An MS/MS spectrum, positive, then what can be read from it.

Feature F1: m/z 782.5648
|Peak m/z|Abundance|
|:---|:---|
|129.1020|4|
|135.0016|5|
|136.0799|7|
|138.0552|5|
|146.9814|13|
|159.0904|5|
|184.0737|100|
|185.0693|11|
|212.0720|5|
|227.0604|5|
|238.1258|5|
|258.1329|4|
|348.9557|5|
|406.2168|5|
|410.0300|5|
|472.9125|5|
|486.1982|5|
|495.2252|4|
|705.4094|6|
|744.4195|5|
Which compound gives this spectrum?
C44H81NO8P+; most likely C44H80NO8P as [M+H]+. No structure assigned. (p = 0.92). Elutes at 6.1 min.

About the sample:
Source: Mus musculus
Mass spectrometer: maXis 4G
Extract: methanol-water (7:3)
Material: esophagus
Treatment: glycocholic acid gavage
Data set: Bile acids gavage experiment
Tags: bile acids, mice
